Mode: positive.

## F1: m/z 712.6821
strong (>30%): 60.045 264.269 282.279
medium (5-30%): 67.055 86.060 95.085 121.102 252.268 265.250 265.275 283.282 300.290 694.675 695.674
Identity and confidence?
Ion C44H90NO5+, likely [M+H]+ of C44H89NO5; structure open. Elutes at 7.6 min.

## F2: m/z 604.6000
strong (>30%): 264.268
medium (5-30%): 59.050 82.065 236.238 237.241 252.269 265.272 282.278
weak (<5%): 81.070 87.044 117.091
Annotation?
Fragment formulas: 282.278 C18H36NO+, 264.268 C18H34N+, 252.269 C17H34N+, 236.238 C16H30N+, 82.065 C5H8N+, 59.050 C3H7O+. Head-group and chain ions give ceramide: Cer 18:1;O2/22:0, C40H79NO3, [M+H-H2O]+. Elutes at 6.5 min.

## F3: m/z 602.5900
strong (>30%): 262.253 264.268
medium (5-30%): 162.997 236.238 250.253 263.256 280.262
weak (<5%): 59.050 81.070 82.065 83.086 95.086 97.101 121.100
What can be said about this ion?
Level 3: Cer 40:2;O2 | C40H77NO3 | [M+H-H2O]+. Sum composition; the individual chains are not resolved. Elutes at 6.8 min.

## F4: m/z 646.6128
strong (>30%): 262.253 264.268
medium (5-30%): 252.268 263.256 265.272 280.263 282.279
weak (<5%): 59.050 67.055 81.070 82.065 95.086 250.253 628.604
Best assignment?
Fragments: 628.604 C42H78NO2+, 282.279 C18H36NO+, 280.263 C18H34NO+, 264.268 C18H34N+, 262.253 C18H32N+, 252.268 C17H34N+. Cer 42:3;O2, C42H79NO3, [M+H]+; ceramide by its class-specific fragments. Elutes at 6.7 min.

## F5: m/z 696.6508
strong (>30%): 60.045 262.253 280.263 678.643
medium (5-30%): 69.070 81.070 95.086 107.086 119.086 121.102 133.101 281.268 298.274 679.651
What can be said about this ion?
Ion C43H86NO5+, likely [M+H]+ of C43H85NO5; structure open. Elutes at 5.9 min.

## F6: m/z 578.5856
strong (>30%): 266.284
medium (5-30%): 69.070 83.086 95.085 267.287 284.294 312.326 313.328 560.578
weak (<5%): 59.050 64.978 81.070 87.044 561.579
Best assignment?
Ion formula C38H76NO2+; adduct and structure open. Elutes at 7.2 min.

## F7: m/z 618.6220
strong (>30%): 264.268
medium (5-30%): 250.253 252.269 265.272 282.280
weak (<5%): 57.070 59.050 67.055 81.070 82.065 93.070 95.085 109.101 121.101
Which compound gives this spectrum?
Ion C41H80NO2+, likely [M+H-H2O]+ of C41H81NO3; structure open. Elutes at 5.9 min.

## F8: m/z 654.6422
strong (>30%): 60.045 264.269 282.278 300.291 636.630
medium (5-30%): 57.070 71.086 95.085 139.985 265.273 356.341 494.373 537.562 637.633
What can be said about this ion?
Ion C41H84NO4+, likely [M+H]+ of C41H83NO4; structure open. Likely class: Sphingolipids. Elutes at 6.5 min.

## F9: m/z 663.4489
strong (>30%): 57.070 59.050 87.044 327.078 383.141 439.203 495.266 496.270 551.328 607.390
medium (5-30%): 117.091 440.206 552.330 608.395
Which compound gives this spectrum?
Formula C42H63O4P ([M+H]+), rings plus double bonds: 12. No structure assigned. Elutes at 7.0 min.

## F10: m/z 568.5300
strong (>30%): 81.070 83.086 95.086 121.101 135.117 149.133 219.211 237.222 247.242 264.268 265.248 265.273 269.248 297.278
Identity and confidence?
Main product ions: 297.278 C19H37O2+, 247.242 C18H31+. Ion formula C35H70NO4+; adduct and structure open. Likely class: Fatty Acyls. Elutes at 6.3 min.

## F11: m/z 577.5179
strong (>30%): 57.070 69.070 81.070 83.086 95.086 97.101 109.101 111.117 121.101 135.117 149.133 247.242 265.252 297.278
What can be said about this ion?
Ion formula probably C37H69O4+. Elutes at 6.5 min.

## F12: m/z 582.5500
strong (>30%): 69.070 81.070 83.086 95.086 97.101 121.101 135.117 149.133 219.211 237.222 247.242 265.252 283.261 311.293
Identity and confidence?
Ion formula C36H72NO4+; adduct and structure open. Likely class: Fatty Acyls. Elutes at 7.1 min.

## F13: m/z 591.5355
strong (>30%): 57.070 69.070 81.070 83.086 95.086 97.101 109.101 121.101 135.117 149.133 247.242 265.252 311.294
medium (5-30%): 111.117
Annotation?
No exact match. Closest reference: DG 34:1 ([M+H-H2O]+ 577.5190), shifted by +14.0157 (+CH2). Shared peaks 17, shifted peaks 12. That gives C38H71O4+. The link is tentative. Elutes at 7.2 min.

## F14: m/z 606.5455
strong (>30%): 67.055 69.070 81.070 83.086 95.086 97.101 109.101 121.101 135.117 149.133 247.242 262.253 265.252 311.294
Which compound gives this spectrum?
Fragment formulas: 311.294 C20H39O2+, 265.252 C18H33O+, 247.242 C18H31+. Ion formula C38H72NO4+; adduct and structure open. Elutes at 5.9 min.

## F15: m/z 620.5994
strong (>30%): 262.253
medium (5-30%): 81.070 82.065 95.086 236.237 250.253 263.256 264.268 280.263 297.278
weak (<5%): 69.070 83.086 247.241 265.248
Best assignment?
Ion C40H78NO3+, likely [M+H]+ of C40H77NO3; structure open. Elutes at 6.8 min.

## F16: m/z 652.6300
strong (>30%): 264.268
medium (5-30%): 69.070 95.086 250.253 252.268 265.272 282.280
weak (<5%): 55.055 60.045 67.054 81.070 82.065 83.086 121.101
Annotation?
Ion C41H82NO4+, likely [M+H]+ of C41H81NO4; structure open. Elutes at 6.3 min.

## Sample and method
Source: Homo sapiens
Acquired on: Q Exactive
Extract: ethanol-water (9:1)
Run type: standard
Method: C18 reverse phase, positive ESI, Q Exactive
Tags: SEED, untargeted metabolomics, fecal
